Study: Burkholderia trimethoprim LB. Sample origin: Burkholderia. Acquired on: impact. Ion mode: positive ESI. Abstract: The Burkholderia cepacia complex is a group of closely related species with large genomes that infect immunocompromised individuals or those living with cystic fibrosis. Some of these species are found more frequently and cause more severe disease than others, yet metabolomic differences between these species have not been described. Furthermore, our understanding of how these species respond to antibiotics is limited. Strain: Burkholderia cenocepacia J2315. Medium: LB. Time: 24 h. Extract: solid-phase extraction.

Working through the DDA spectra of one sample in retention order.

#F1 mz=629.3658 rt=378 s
70.065 : 384 C4H8N+;
86.097 : 102 C5H12N+;
120.081 : 87 C8H10N+;
127.087 : 524 C6H11N2O+;
155.082 : 581 C7H11N2O2+;
156.084 : 41;
183.150 : 894 C10H19N2O+;
184.153 : 83;
211.144 : 399 C11H19N2O2+;
212.148 : 47;
217.134 : 113 C13H17N2O+;
229.155 : 69 C11H21N2O3+;
230.115 : 45 C9H16N3O4+;
231.171 : 129 C11H23N2O3+;
245.128 : 64 C14H17N2O2+;
284.140 : 177 C16H18N3O2+;
302.149 : 67 C16H20N3O3+;
328.223 : 428 C16H30N3O4+;
329.226 : 71;
371.208 : 41;
629.364 : 1000 precursor
What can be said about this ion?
Ion C32H49N6O7+, likely [M+H]+ of C32H48N6O7; structure open. Likely class: Polypeptides. Confidence 1.00.
Ranked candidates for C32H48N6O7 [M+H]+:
- CCC(C)C(NC(=O)C1CCCN1C(=O)C(Cc1ccccc1)NC(=O)C1CCCN1C(=O)CN)C(=O)NC(C(=O)O)C(C)C (0.44)
- CC(C)CC(NC(=O)C1CCCN1C(=O)C(Cc1ccccc1)NC(=O)C1CCCN1C(=O)CN)C(=O)NC(C(=O)O)C(C)C (in silico) (0.07)
- something else (0.49)

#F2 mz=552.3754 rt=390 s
70.065 : 1000 C4H8N+;
71.069 : 42;
72.081 : 51 C4H10N+;
86.097 : 290 C5H12N+;
98.060 : 66 C5H8NO+;
110.072 : 25;
116.071 : 51 C5H10NO2+;
120.081 : 56 C8H10N+;
126.056 : 38;
127.087 : 29;
133.062 : 26;
136.076 : 213 C8H10NO+;
155.082 : 171 C7H11N2O2+;
183.149 : 645 C10H19N2O+;
184.154 : 84;
211.145 : 386 C11H19N2O2+;
212.148 : 41;
213.086 : 67 C9H13N2O4+;
217.134 : 103 C13H17N2O+;
218.137 : 33;
229.155 : 915 C11H21N2O3+;
230.114 : 406 C9H16N3O4+;
230.158 : 97;
231.099 : 110 C9H15N2O5+;
235.145 : 118 C13H19N2O2+;
240.170 : 41 C12H22N3O2+;
245.131 : 58;
252.135 : 35;
263.140 : 92 C14H19N2O3+;
306.217 : 38;
324.228 : 75;
337.225 : 40 C17H29N4O3+;
342.238 : 46;
365.219 : 31;
550.769 : 93;
552.376 : 833 precursor
What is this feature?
Ion C28H50N5O6+, likely [M+H]+ of C28H49N5O6; structure open. Likely class: Carboxylic acids and derivatives. Confidence 0.95.
Ranked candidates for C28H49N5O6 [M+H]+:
- CC(C)CC(N)C(=O)N1CCCC1C(=O)NC(CC(C)C)C(=O)N1CCCC1C(=O)NC(CC(C)C)C(=O)O (0.23)
- CCC(C)C(N)C(=O)N1CCCC1C(=O)NC(C(=O)N1CCCC1C(=O)NC(C(=O)O)C(C)CC)C(C)CC (in silico) (0.08)
- something else (0.69)

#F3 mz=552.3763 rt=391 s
70.065 : 1000 C4H8N+;
71.069 : 84;
86.097 : 297 C5H12N+;
98.060 : 68 C5H8NO+;
116.070 : 59 C5H10NO2+;
120.081 : 65 C8H10N+;
133.061 : 61 C4H9N2O3+;
136.076 : 263 C8H10NO+;
155.083 : 208 C7H11N2O2+;
183.150 : 543 C10H19N2O+;
211.144 : 291 C11H19N2O2+;
213.089 : 68 C9H13N2O4+;
217.133 : 129 C13H17N2O+;
229.155 : 854 C11H21N2O3+;
230.113 : 570 C9H16N3O4+;
230.159 : 109;
231.098 : 213 C9H15N2O5+;
235.144 : 164 C13H19N2O2+;
245.129 : 89 C14H17N2O2+;
252.134 : 52 C12H18N3O3+;
263.139 : 138 C14H19N2O3+;
324.227 : 79;
365.220 : 63 C18H29N4O4+;
550.766 : 232;
552.376 : 983 precursor
Identity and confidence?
Ion C28H50N5O6+, likely [M+H]+ of C28H49N5O6; structure open. Likely class: Carboxylic acids and derivatives. Confidence 0.93.
Ranked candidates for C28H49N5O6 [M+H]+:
- CC(C)CC(N)C(=O)N1CCCC1C(=O)NC(CC(C)C)C(=O)N1CCCC1C(=O)NC(CC(C)C)C(=O)O (0.23)
- CCC(C)C(N)C(=O)N1CCCC1C(=O)NC(C(=O)N1CCCC1C(=O)NC(C(=O)O)C(C)CC)C(C)CC (in silico) (0.08)
- something else (0.69)

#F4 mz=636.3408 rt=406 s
70.066 : 341 C4H8N+;
86.097 : 105 C5H12N+;
116.071 : 198 C5H10NO2+;
120.081 : 250 C8H10N+;
136.076 : 190 C8H10NO+;
183.149 : 42 C10H19N2O+;
230.114 : 101 C9H16N3O4+;
233.129 : 1000 C13H17N2O2+;
233.165 : 137 C14H21N2O+;
234.132 : 142;
261.124 : 294 C14H17N2O3+;
262.128 : 60;
279.134 : 176 C14H19N2O4+;
376.188 : 579 C19H26N3O5+;
377.189 : 151;
521.276 : 69 C29H37N4O5+;
636.339 : 600 precursor
Best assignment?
Ion C34H46N5O7+, likely [M+H]+ of C34H45N5O7; structure open. Confidence 0.97.
Ranked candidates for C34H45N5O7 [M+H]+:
- CCC(C)C(NC(=O)C(N)Cc1ccccc1)C(=O)N1CCCC1C(=O)NC(Cc1ccc(O)cc1)C(=O)N1CCCC1C(=O)O (in silico) (0.07)
- CC(C)CC(NC(=O)C(N)Cc1ccccc1)C(=O)N1CCCC1C(=O)NC(Cc1ccc(O)cc1)C(=O)N1CCCC1C(=O)O (in silico) (0.03)
- something else (0.90)

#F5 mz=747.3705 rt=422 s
70.066 : 378 C4H8N+;
71.068 : 20;
86.097 : 274 C5H12N+;
116.071 : 139 C5H10NO2+;
136.076 : 70 C8H10NO+;
211.145 : 24;
231.114 : 37;
233.129 : 1000 C13H17N2O2+;
234.132 : 151;
261.124 : 292 C14H17N2O3+;
262.127 : 53;
279.135 : 90;
344.198 : 21;
372.193 : 41;
376.187 : 392 C19H26N3O5+;
377.189 : 78;
469.244 : 38;
604.313 : 48;
632.307 : 244 C34H42N5O7+;
633.309 : 98;
747.370 : 196 precursor
Which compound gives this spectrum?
Ion C39H51N6O9+, likely [M+H]+ of C39H50N6O9; structure open. Likely class: Polypeptides. Confidence 0.99.
Ranked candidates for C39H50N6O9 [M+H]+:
- CC(C)CC(NC(=O)C(Cc1ccccc1)NC(=O)C1CCC(=O)N1)C(=O)N1CCCC1C(=O)NC(Cc1ccc(O)cc1)C(=O)N1CCCC1C(=O)O (in silico) (0.16)
- something else (0.84)

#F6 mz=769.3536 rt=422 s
70.066 : 18 C4H8N+;
233.127 : 33;
301.116 : 17;
398.170 : 40;
509.237 : 27;
626.294 : 47;
672.298 : 85;
673.299 : 27;
769.351 : 1000 precursor
Which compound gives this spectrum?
Ion C39H50N6NaO9+, likely [M+Na]+ of C39H50N6O9; structure open. Likely class: Polypeptides. This ion alone may not settle the call. Confidence 0.92.

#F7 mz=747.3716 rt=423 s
70.065 : 372 C4H8N+;
86.097 : 271 C5H12N+;
116.071 : 117 C5H10NO2+;
136.076 : 54 C8H10NO+;
183.149 : 24;
211.144 : 28;
231.112 : 32;
233.129 : 1000 C13H17N2O2+;
234.132 : 137;
261.123 : 261 C14H17N2O3+;
262.126 : 42;
279.134 : 83;
372.190 : 36;
376.187 : 373;
377.191 : 78;
469.245 : 22;
604.310 : 32;
632.306 : 213 C34H42N5O7+;
633.310 : 97;
747.369 : 207 precursor
Identity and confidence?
Ion C39H51N6O9+, likely [M+H]+ of C39H50N6O9; structure open. Likely class: Polypeptides. Confidence 0.99.
Ranked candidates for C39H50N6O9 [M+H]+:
- CC(C)CC(NC(=O)C(Cc1ccccc1)NC(=O)C1CCC(=O)N1)C(=O)N1CCCC1C(=O)NC(Cc1ccc(O)cc1)C(=O)N1CCCC1C(=O)O (in silico) (0.16)
- something else (0.84)

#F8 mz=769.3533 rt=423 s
70.066 : 35 C4H8N+;
233.129 : 33;
398.166 : 52;
672.300 : 99;
769.353 : 1000 precursor
Identity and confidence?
Ion C39H50N6NaO9+, likely [M+Na]+ of C39H50N6O9; structure open. Likely class: Polypeptides. This ion alone may not settle the call. Confidence 0.92.
